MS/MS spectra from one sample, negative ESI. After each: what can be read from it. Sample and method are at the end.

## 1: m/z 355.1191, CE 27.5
{[93.0347,790] (C6H5O-), [117.0348,6611] (C8H5O-), [119.0503,820] (C8H7O-), [149.0610,700] (C9H9O2-), [159.0453,430] (C10H7O2- loss of C10H12O4), [161.0243,270] (C9H5O3- loss of C11H14O3), [173.0608,340] (C11H9O2- loss of C9H10O4), [191.0714,420] (C11H11O3- loss of C9H8O3), [217.0513,290] (C12H9O4- loss of C8H10O2), [235.0979,400] (C13H15O4- loss of C7H4O2), [265.0864,450], [267.1018,380], [281.0824,290] (C17H13O4- loss of C3H6O2), [293.0830,560] (C18H13O4- loss of C2H6O2), [311.0930,840] (C18H15O5- loss of C2H4O), [337.1080,370] (C20H17O5- loss of H2O), [355.1188,9999] (C20H19O6- (precursor))}
Interpretation: The ion is C20H19O6-.

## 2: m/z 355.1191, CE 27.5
{[93.0710,460] (C7H9-), [112.9381,470], [119.0503,9999] (C8H7O-), [120.0538,540], [163.0765,600] (C10H11O2- loss of C10H8O4), [165.0558,4250] (C9H9O3- loss of C11H10O3), [355.1188,750] (C20H19O6- (precursor))}
Interpretation: The ion is C20H19O6-.

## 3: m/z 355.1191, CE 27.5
{[93.0347,910] (C6H5O-), [117.0348,5829] (C8H5O-), [119.0503,290] (C8H7O-), [134.0374,380], [135.0450,330] (C8H7O2-), [149.0610,1010] (C9H9O2-), [159.0457,400] (C10H7O2- loss of C10H12O4), [161.0248,390] (C9H5O3- loss of C11H14O3), [173.0611,460] (C11H9O2- loss of C9H10O4), [178.0271,280], [191.0715,630] (C11H11O3- loss of C9H8O3), [193.0508,620] (C10H9O4- loss of C10H10O2), [193.0876,270] (C11H13O3- loss of C9H6O3), [217.0508,550] (C12H9O4- loss of C8H10O2), [235.0979,420] (C13H15O4- loss of C7H4O2), [265.0877,260] (C17H13O3- loss of C3H6O3), [267.1030,420] (C17H15O3- loss of C3H4O3), [281.0826,940] (C17H13O4- loss of C3H6O2), [293.0827,350] (C18H13O4- loss of C2H6O2), [311.0943,640], [337.1073,310], [355.1190,9999] (C20H19O6- (precursor))}
Interpretation: The ion is C20H19O6-.

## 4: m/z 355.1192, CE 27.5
{[65.0032,280] (C4HO-), [93.0347,600] (C6H5O-), [117.0348,4660] (C8H5O-), [118.0381,200], [119.0504,3559] (C8H7O-), [123.0455,400] (C7H7O2-), [135.0449,210] (C8H7O2-), [136.9885,450], [149.0611,280] (C9H9O2-), [159.0453,330] (C10H7O2- loss of C10H12O4), [173.0611,240] (C11H9O2- loss of C9H10O4), [187.0402,240] (C11H7O3- loss of C9H12O3), [191.0717,290] (C11H11O3- loss of C9H8O3), [235.0977,290] (C13H15O4- loss of C7H4O2), [257.0453,230] (C14H9O5- loss of C6H10O), [265.0869,220] (C17H13O3- loss of C3H6O3), [267.1021,270] (C17H15O3- loss of C3H4O3), [281.0822,1369] (C17H13O4- loss of C3H6O2), [293.0824,340] (C18H13O4- loss of C2H6O2), [311.0926,350] (C18H15O5- loss of C2H4O), [337.1086,300] (C20H17O5- loss of H2O), [355.1190,9999] (C20H19O6- (precursor))}
Interpretation: The ion is C20H19O6-.

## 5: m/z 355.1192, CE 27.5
{[93.0346,770] (C6H5O-), [117.0348,9999] (C8H5O-), [118.0383,410], [119.0504,1830] (C8H7O-), [159.0458,510] (C10H7O2- loss of C10H12O4), [173.0611,480] (C11H9O2- loss of C9H10O4), [191.0712,450] (C11H11O3- loss of C9H8O3), [201.0554,400] (C12H9O3- loss of C8H10O3), [235.0975,1190] (C13H15O4- loss of C7H4O2), [265.0873,550] (C17H13O3- loss of C3H6O3), [267.1028,790] (C17H15O3- loss of C3H4O3), [281.0818,450] (C17H13O4- loss of C3H6O2), [293.0824,680] (C18H13O4- loss of C2H6O2), [293.1185,400] (C19H17O3- loss of CH2O3), [311.0931,1579] (C18H15O5- loss of C2H4O), [337.1097,630] (C20H17O5- loss of H2O), [355.1192,9589] (C20H19O6- (precursor))}
Interpretation: The ion is C20H19O6-.

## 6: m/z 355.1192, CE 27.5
{[93.0347,1080] (C6H5O-), [117.0348,7641] (C8H5O-), [118.0379,360], [119.0503,1429] (C8H7O-), [135.0455,350] (C8H7O2-), [143.0502,320] (C10H7O-), [159.0452,1040] (C10H7O2- loss of C10H12O4), [161.0246,310] (C9H5O3- loss of C11H14O3), [165.0924,1440] (C10H13O2- loss of C10H6O4), [183.0454,340] (C12H7O2- loss of C8H12O4), [187.0404,780] (C11H7O3- loss of C9H12O3), [189.0924,330] (C12H13O2- loss of C8H6O4), [193.0873,1180] (C11H13O3- loss of C9H6O3), [201.0559,1280] (C12H9O3- loss of C8H10O3), [207.1029,1070] (C12H15O3- loss of C8H4O3), [235.0979,880] (C13H15O4- loss of C7H4O2), [255.0301,700], [257.1186,3459] (C16H17O3- loss of C4H2O3), [283.1345,570] (C18H19O3- loss of C2O3), [299.1288,1889] (C18H19O4- loss of C2O2), [327.1240,1700] (C19H19O5- loss of CO), [355.1188,9999] (C20H19O6- (precursor))}
Interpretation: The ion is C20H19O6-.

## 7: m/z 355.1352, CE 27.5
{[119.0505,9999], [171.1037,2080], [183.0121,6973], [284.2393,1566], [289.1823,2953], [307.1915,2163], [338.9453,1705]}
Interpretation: Not annotated.

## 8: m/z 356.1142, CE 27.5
{[98.0248,650] (C4H4NO2-), [108.0456,480] (C6H6NO-), [123.0327,600], [134.0249,550] (C7H4NO2-), [135.0328,780], [151.0278,630], [165.0069,1100], [166.0513,800] (C8H8NO3- loss of C11H10O3), [171.0454,820] (C11H7O2- loss of C8H11NO4), [184.0624,570] (C8H10NO4- loss of C11H8O2), [226.0879,430] (C14H12NO2- loss of C5H6O4), [234.0406,470] (C11H8NO5- loss of C8H10O), [242.0825,6088] (C14H12NO3- loss of C5H6O3), [243.0864,490], [269.0694,460], [270.0773,9999] (C15H12NO4- loss of C4H6O2), [271.0810,740], [338.1036,4069] (C19H16NO5- loss of H2O), [339.1077,480], [356.1142,8158] (C19H18NO6- (precursor))}
Interpretation: The ion is C19H18NO6-.

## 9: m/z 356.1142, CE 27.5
{[132.0457,1650] (C8H6NO-), [164.0718,9999] (C9H10NO2- loss of C10H8O4), [165.0754,490], [206.0823,3420] (C11H12NO3- loss of C8H6O3)}
Interpretation: The ion is C19H18NO6-.

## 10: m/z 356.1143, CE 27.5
{[98.0248,760] (C4H4NO2-), [123.0329,540], [134.0249,500] (C7H4NO2-), [135.0330,750], [151.0277,620], [165.0070,1060], [166.0149,440] (C7H4NO4- loss of C12H14O2), [166.0512,680] (C8H8NO3- loss of C11H10O3), [171.0453,420] (C11H7O2- loss of C8H11NO4), [184.0617,640] (C8H10NO4- loss of C11H8O2), [192.0303,420] (C9H6NO4- loss of C10H12O2), [226.0876,470] (C14H12NO2- loss of C5H6O4), [228.0668,450] (C13H10NO3- loss of C6H8O3), [234.0406,540] (C11H8NO5- loss of C8H10O), [242.0824,5497] (C14H12NO3- loss of C5H6O3), [269.0698,520], [270.0772,9999] (C15H12NO4- loss of C4H6O2), [271.0808,780], [338.1037,4021] (C19H16NO5- loss of H2O), [339.1075,400], [356.1142,7612] (C19H18NO6- (precursor))}
Interpretation: The ion is C19H18NO6-.

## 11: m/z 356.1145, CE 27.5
{[94.0663,450] (C6H8N-), [109.0296,650] (C6H5O2-), [110.0613,540] (C6H8NO-), [134.0613,4809] (C8H8NO-), [152.0357,610] (C7H6NO3-), [162.0564,1000] (C9H8NO2- loss of C10H10O4), [166.0510,1340] (C8H8NO3- loss of C11H10O3), [190.0510,430] (C10H8NO3- loss of C9H10O3), [191.0350,410] (C10H7O4- loss of C9H11NO2), [206.0459,3259] (C10H8NO4- loss of C9H10O2), [234.0410,4260] (C11H8NO5- loss of C8H10O), [310.1101,460], [312.1238,470] (C18H18NO4- loss of CO2), [338.1037,9999] (C19H16NO5- loss of H2O), [339.1067,1290], [356.1145,2209] (C19H18NO6- (precursor))}
Interpretation: The ion is C19H18NO6-.

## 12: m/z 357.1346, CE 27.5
{[119.0502,820] (C8H7O-), [177.0553,600] (C10H9O3- loss of C10H12O3), [203.0714,700] (C12H11O3- loss of C8H10O3), [238.0641,780], [239.0710,590] (C15H11O3- loss of C5H10O3), [255.0658,770] (C15H11O4- loss of C5H10O2), [256.0741,1460] (C15H12O4-•), [267.0666,960] (C16H11O4- loss of C4H10O2), [268.0743,1479] (C16H12O4-•), [283.0978,1340] (C17H15O4- loss of C3H6O2), [284.0695,1170] (C16H12O5-•), [297.0764,980] (C17H13O5- loss of C3H8O), [299.0932,1400] (C17H15O5- loss of C3H6O), [309.0785,760], [312.0643,3589], [324.1000,830], [327.0879,7948] (C18H15O6- loss of C2H6), [328.0919,660], [339.1240,2149] (C20H19O5- loss of H2O), [342.1108,8407] (C19H18O6-•), [343.1147,720], [357.1347,9999] (C20H21O6- (precursor))}
Interpretation: The ion is C20H21O6-.

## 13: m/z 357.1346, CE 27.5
{[65.0032,430] (C4HO-), [68.9983,970] (C3HO2-), [93.0347,3210] (C6H5O-), [117.0347,550] (C8H5O-), [119.0504,9999] (C8H7O-), [120.0539,610], [136.9879,450], [141.0922,910] (C8H13O2-), [145.0297,3679] (C9H5O2-), [161.0611,420] (C10H9O2- loss of C10H12O4), [167.0715,4960] (C9H11O3- loss of C11H10O3), [185.0605,640] (C12H9O2- loss of C8H12O4), [193.0875,1040] (C11H13O3- loss of C9H8O3), [211.0978,1210] (C11H15O4- loss of C9H6O2), [257.0455,630] (C14H9O5- loss of C6H12O), [287.1291,3059] (C17H19O4- loss of C3H2O2), [357.1349,1980] (C20H21O6- (precursor))}
Interpretation: The ion is C20H21O6-.

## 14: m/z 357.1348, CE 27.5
{[119.0504,9999] (C8H7O-), [237.0770,1479] (C12H13O5- loss of C8H8O), [357.1346,980] (C20H21O6- (precursor))}
Interpretation: The ion is C20H21O6-.

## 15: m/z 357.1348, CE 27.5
{[119.0504,9999] (C8H7O-), [237.0769,1440] (C12H13O5- loss of C8H8O), [357.1347,680] (C20H21O6- (precursor))}
Interpretation: The ion is C20H21O6-.

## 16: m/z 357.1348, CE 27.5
{[69.0346,570] (C4H5O-), [93.0347,520] (C6H5O-), [119.0504,9999] (C8H7O-), [120.0536,550], [121.0297,3679] (C7H5O2-), [123.0453,410] (C7H7O2-), [137.0246,1050] (C7H5O3-), [149.0609,450] (C9H9O2-), [151.0399,700] (C8H7O3-), [167.0714,460] (C9H11O3- loss of C11H10O3), [189.0562,710] (C11H9O3- loss of C9H12O3), [193.0877,440] (C11H13O3- loss of C9H8O3), [237.0769,2220] (C12H13O5- loss of C8H8O), [243.0669,660] (C14H11O4- loss of C6H10O2), [295.0984,1710] (C18H15O4- loss of C2H6O2), [313.1086,950] (C18H17O5- loss of C2H4O), [339.1230,910] (C20H19O5- loss of H2O), [357.1345,5810] (C20H21O6- (precursor))}
Interpretation: The ion is C20H21O6-.

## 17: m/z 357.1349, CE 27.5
{[119.0504,9999] (C8H7O-), [120.0536,450], [237.0770,1319] (C12H13O5- loss of C8H8O), [357.1345,640] (C20H21O6- (precursor))}
Interpretation: The ion is C20H21O6-.

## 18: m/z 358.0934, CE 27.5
{[82.0299,2140] (C4H4NO-), [93.0349,960] (C6H5O-), [95.0503,960] (C6H7O-), [98.0249,840] (C4H4NO2-), [110.0251,890] (C5H4NO2-), [111.0451,1470] (C6H7O2-), [117.0348,1120] (C8H5O-), [126.0198,2220] (C5H4NO3-), [131.0504,2990] (C9H7O-), [133.0661,1330] (C9H9O-), [136.0410,970] (C7H6NO2-), [147.0454,2390] (C9H7O2-), [149.0609,2600] (C9H9O2-), [161.0609,9999] (C10H9O2- loss of C8H7NO5), [173.0611,1260] (C11H9O2- loss of C7H7NO5), [188.0483,3169] (C11H8O3-•), [189.0557,4619] (C11H9O3- loss of C7H7NO4), [199.1129,890], [225.0919,1269] (C15H13O2- loss of C3H3NO5), [242.1190,1060] (C15H16NO2- loss of C3O5), [258.1138,920] (C15H16NO3- loss of C3O4), [286.1089,3291] (C16H16NO4- loss of C2O3)}
Interpretation: Likely formula C18H17NO7 ([M-H]-, ion C18H16NO7-).

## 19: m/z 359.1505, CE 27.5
{[59.0136,130] (C2H3O2-), [97.0660,260] (C6H9O-), [161.0245,130] (C9H5O3- loss of C11H18O3), [215.0711,170] (C13H11O3- loss of C7H12O3), [217.0027,140], [225.1126,100] (C12H17O4- loss of C8H6O2), [229.0504,1310] (C13H9O4- loss of C7H14O2), [243.0661,1560] (C14H11O4- loss of C6H12O2), [244.0739,1250] (C14H12O4-•), [245.0776,110], [255.0667,110] (C15H11O4- loss of C5H12O2), [261.0778,100] (C14H13O5- loss of C6H10O), [283.0975,90] (C17H15O4- loss of C3H8O2), [293.0831,110] (C18H13O4- loss of C2H10O2), [311.0929,390] (C18H15O5- loss of C2H8O), [313.1445,120] (C19H21O4- loss of CH2O2), [326.1157,160] (C19H18O5-•), [327.1230,100], [329.0297,120], [341.1393,1230] (C20H21O5- loss of H2O), [342.1438,160], [359.1501,9999] (C20H23O6- (precursor))}
Interpretation: The ion is C20H23O6-.

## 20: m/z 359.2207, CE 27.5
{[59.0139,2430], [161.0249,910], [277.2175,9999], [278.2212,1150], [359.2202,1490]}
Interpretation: No annotation.

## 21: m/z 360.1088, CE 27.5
{[57.0345,5429] (C3H5O-), [69.0346,2159] (C4H5O-), [79.0190,1660] (C5H3O-), [81.0347,5248] (C5H5O-), [82.0299,6679] (C4H4NO-), [97.0295,1420] (C5H5O2-), [98.0248,3010] (C4H4NO2-), [99.0453,5131] (C5H7O2-), [107.0140,3320], [123.0453,3169] (C7H7O2-), [124.0406,3181] (C6H6NO2-), [140.0720,1710] (C7H10NO2-), [149.0611,1999] (C9H9O2-), [151.0038,4008], [164.0717,1730] (C9H10NO2- loss of C9H8O5), [182.0824,9999] (C9H12NO3- loss of C9H6O4), [192.0668,6537] (C10H10NO3- loss of C8H8O4), [213.0042,2359] (C8H5O7- loss of C10H13N), [227.0672,2130], [288.1248,2130] (C16H18NO4- loss of C2O3), [342.0995,1680] (C18H16NO6- loss of H2O), [360.1107,3330] (C18H18NO7- (precursor))}
Interpretation: Likely formula C18H19NO7 ([M-H]-, ion C18H18NO7-).

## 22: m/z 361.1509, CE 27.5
{[59.0139,5478] (C2H3O2-), [71.0138,2330] (C3H3O2-), [83.0139,220] (C4H3O2-), [85.0298,630] (C4H5O2-), [89.0245,1980] (C3H5O3-), [101.0245,1379] (C4H5O3-), [107.0868,2120] (C8H11-), [113.0248,850] (C5H5O3-), [119.0352,830] (C4H7O4-), [119.0504,280] (C8H7O-), [119.0863,290] (C9H11-), [163.0766,240] (C10H11O2- loss of C6H14O7), [181.0872,2981] (C10H13O3- loss of C6H12O6), [199.0979,3159] (C10H15O4- loss of C6H10O5), [361.1507,9999] (C16H25O9- (precursor))}
Interpretation: Likely formula C16H26O9 ([M-H]-, ion C16H25O9-).

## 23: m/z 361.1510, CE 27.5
{[59.0139,4851] (C2H3O2-), [71.0139,1930] (C3H3O2-), [72.9929,310] (C2HO3-), [73.0294,240] (C3H5O2-), [83.0136,230] (C4H3O2-), [85.0296,560] (C4H5O2-), [87.0088,280] (C3H3O3-), [89.0245,1789] (C3H5O3-), [101.0245,1140] (C4H5O3-), [107.0868,1739] (C8H11-), [113.0245,660] (C5H5O3-), [119.0354,680] (C4H7O4-), [119.0504,250] (C8H7O-), [119.0869,220] (C9H11-), [153.0920,240] (C9H13O2-), [181.0872,2710] (C10H13O3- loss of C6H12O6), [199.0976,3181] (C10H15O4- loss of C6H10O5), [361.1508,9999] (C16H25O9- (precursor))}
Interpretation: Likely formula C16H26O9 ([M-H]-, ion C16H25O9-).

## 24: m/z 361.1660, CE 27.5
{[69.9975,100], [138.0323,100], [139.0404,80] (C7H7O3-), [178.0269,390] (C9H6O4-•), [222.0534,160] (C11H10O5-•), [255.1043,90], [269.0812,130], [271.1340,120] (C17H19O3- loss of C3H6O3), [273.1139,100] (C16H17O4- loss of C4H8O2), [283.0973,150] (C17H15O4- loss of C3H10O2), [284.1051,130] (C17H16O4-•), [285.1132,80] (C17H17O4- loss of C3H8O2), [287.1304,90], [299.1285,450] (C18H19O4- loss of C2H6O2), [317.1393,420] (C18H21O5- loss of C2H4O), [318.1421,90], [325.1446,150] (C20H21O4- loss of 2 H2O), [328.1316,80], [329.1404,110] (C19H21O5- loss of CH4O), [343.1551,1120] (C20H23O5- loss of H2O), [344.1579,140], [361.1658,9999] (C20H25O6- (precursor))}
Interpretation: The ion is C20H25O6-.

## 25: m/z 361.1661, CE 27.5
{[81.0345,190] (C5H5O-), [99.0452,230] (C5H7O2-), [109.0296,170] (C6H5O2-), [123.0819,540] (C8H11O-), [125.0244,180] (C6H5O3-), [150.0321,160] (C8H6O3-•), [165.0560,480] (C9H9O3- loss of C11H16O3), [189.1289,220] (C13H17O- loss of C7H8O5), [193.0507,220] (C10H9O4- loss of C10H16O2), [196.0384,220] (C9H8O5-•), [209.0826,350] (C11H13O4- loss of C9H12O2), [227.1443,580] (C16H19O- loss of C4H6O5), [237.0759,190], [243.1023,160] (C15H15O3- loss of C5H10O3), [255.1399,250] (C17H19O2- loss of C3H6O4), [271.1342,540] (C17H19O3- loss of C3H6O3), [273.1500,230] (C17H21O3- loss of C3H4O3), [289.1454,180] (C17H21O4- loss of C3H4O2), [299.1292,240] (C18H19O4- loss of C2H6O2), [317.1393,200] (C18H21O5- loss of C2H4O), [333.1705,520] (C19H25O5- loss of CO), [361.1659,9999] (C20H25O6- (precursor))}
Interpretation: The ion is C20H25O6-.

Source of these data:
Species named by the depositors: Scutellaria barbata
Mass spectrometer: Q Exactive
Data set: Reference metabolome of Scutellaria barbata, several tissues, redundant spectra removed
